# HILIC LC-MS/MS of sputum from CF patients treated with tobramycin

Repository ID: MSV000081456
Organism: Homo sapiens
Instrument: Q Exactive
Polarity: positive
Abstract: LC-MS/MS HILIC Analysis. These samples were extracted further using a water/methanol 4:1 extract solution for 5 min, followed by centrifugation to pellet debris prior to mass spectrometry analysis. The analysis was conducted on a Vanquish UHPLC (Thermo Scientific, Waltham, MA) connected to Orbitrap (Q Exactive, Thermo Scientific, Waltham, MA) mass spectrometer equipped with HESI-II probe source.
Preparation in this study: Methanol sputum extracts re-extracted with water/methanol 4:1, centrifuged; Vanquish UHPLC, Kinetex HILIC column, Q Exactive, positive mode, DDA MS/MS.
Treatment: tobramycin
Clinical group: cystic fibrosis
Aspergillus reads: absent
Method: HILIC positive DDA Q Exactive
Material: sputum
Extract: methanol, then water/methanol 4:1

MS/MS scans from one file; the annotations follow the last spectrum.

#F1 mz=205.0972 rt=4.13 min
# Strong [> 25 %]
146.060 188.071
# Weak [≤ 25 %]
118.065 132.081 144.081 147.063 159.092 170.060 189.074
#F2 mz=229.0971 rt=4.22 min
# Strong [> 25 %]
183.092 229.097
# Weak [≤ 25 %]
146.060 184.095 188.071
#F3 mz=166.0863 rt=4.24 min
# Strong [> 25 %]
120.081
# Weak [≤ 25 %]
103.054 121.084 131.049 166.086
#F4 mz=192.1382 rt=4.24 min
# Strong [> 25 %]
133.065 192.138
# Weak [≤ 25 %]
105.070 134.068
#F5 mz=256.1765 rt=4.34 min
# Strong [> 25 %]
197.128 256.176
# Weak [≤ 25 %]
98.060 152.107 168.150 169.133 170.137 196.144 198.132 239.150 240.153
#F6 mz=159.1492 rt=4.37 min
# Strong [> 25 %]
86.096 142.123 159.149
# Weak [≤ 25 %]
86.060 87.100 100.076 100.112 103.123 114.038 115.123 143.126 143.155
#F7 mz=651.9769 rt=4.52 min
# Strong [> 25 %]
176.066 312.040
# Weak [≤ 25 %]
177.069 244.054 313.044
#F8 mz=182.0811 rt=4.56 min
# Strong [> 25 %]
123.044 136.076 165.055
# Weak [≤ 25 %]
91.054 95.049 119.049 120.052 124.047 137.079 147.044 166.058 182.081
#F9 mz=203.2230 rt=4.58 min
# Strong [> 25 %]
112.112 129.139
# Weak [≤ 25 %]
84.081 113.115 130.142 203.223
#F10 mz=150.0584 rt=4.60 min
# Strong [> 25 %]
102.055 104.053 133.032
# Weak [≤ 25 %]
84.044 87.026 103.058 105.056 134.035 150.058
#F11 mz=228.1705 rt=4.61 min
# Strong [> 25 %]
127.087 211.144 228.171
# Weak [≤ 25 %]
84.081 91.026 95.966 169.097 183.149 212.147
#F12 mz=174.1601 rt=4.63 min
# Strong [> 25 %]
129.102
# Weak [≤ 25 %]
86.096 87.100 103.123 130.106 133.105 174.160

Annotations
F1 (205.0972): [M+H]+, C11H12N2O2, c1ccc2[nH]cc(CC(N)C(=O)O)c2c1, Tryptophan [level 2] Could also be O=C(O)CNCc1c[nH]c2ccccc12.
Peak formulas, by exact mass: 188.071 C11H10NO2+; 170.060 C11H8NO+; 159.092 C10H11N2+; 146.060 C9H8NO+; 144.081 C10H10N+; 132.081 C9H10N+; 118.065 C8H8N+
F2 (229.0971): Tentative composition C13H13N2O2+.
Peak formulas, by exact mass: 229.097 C13H13N2O2+ (precursor); 188.071 C11H10NO2+; 183.092 C12H11N2+; 146.060 C9H8NO+
Ranked candidates for C13H12N2O2 [M+H]+: CC1=NC(C(=O)O)Cc2c1[nH]c1ccccc21: 0.32; other: 0.68
F3 (166.0863): Phenylalanine, NC(Cc1ccccc1)C(=O)O; C9H11NO2, [M+H]+. No standard was run. Estimated probability 0.92.
Peak formulas, by exact mass: 166.086 C9H12NO2+ (precursor); 120.081 C8H10N+ phenylalanine immonium; 103.054 C8H7+
Ranked candidates for C9H11NO2 [M+H]+: Phenylalanine, NC(Cc1ccccc1)C(=O)O: 0.92; other: 0.08
F4 (192.1382): Composition C12H18NO+; not identified further. Estimated probability 1.00.
Peak formulas, by exact mass: 192.138 C12H18NO+ (precursor); 133.065 C9H9O+; 105.070 C8H9+
Ranked candidates for C12H18NO [M]+: trimethyl-[2-(4-methylphenyl)-2-oxoethyl]azanium, Cc1ccc(C(=O)C[N+](C)(C)C)cc1: 0.22; other: 0.78
F5 (256.1765): Likely formula C11H21N5O2 ([M+H]+, ion C11H22N5O2+).
Peak formulas, by exact mass: 256.176 C11H22N5O2+ (precursor); 239.150 C11H19N4O2+; 197.128 C10H17N2O2+; 169.133 C9H17N2O+; 152.107 C9H14NO+; 98.060 C5H8NO+
Ranked candidates for C11H21N5O2 [M+H]+: CC(C)C1NC(=O)C(CCCNC(=N)N)NC1=O (in silico): 0.18; other: 0.82
F6 (159.1492): [M+H]+ of C3:0 Cadaverine (C8H18N2O); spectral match. CCC(=O)NCCCCCN.
Peak formulas, by exact mass: 159.149 C8H19N2O+ (precursor); 142.123 C8H16NO+; 103.123 C5H15N2+; 86.096 C5H12N+; 86.060 C4H8NO+
F7 (651.9769): No confident match or formula.
F8 (182.0811): C9H11NO3, seen as [M+H]+. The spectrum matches Tyrosine, NC(Cc1ccc(O)cc1)C(=O)O (MSI level 2).
Peak formulas, by exact mass: 182.081 C9H12NO3+ (precursor); 165.055 C9H9O3+; 147.044 C9H7O2+; 136.076 C8H10NO+; 123.044 C7H7O2+; 119.049 C8H7O+; 95.049 C6H7O+; 91.054 C7H7+
F9 (203.2230): [M+H]+ of C10H26N4: Spermine, NCCCNCCCCNCCCN, or an isomer much like it. Likely class: Organonitrogen compounds.
Peak formulas, by exact mass: 203.223 C10H27N4+ (precursor); 129.139 C7H17N2+; 84.081 C5H10N+
Ranked candidates for C10H26N4 [M+H]+: Spermine, NCCCNCCCCNCCCN: 0.47; other: 0.53
F10 (150.0584): Methionine, CSCCC(N)C(=O)O; C5H11NO2S, [M+H]+. No standard was run. Estimated probability 0.91.
Peak formulas, by exact mass: 150.058 C5H12NO2S+ (precursor); 133.032 C5H9O2S+; 104.053 C4H10NS+; 102.055 C4H8NO2+; 87.026 C4H7S+
Ranked candidates for C5H11NO2S [M+H]+: Methionine, CSCCC(N)C(=O)O: 0.91; other: 0.09
F11 (228.1705): Likely formula C11H21N3O2 ([M+H]+, ion C11H22N3O2+). Estimated probability 0.88.
Peak formulas, by exact mass: 228.171 C11H22N3O2+ (precursor); 211.144 C11H19N2O2+; 183.149 C10H19N2O+; 169.097 C8H13N2O2+; 127.087 C6H11N2O+; 84.081 C5H10N+
Ranked candidates for C11H21N3O2 [M+H]+: 3-(4-aminobutyl)-6-propan-2-ylpiperazine-2,5-dione, CC(C)C1NC(=O)C(CCCCN)NC1=O (in silico): 0.18; other: 0.82
F12 (174.1601): Composition C8H20N3O+; not identified further.
Peak formulas, by exact mass: 174.160 C8H20N3O+ (precursor); 129.102 C6H13N2O+; 103.123 C5H15N2+; 86.096 C5H12N+
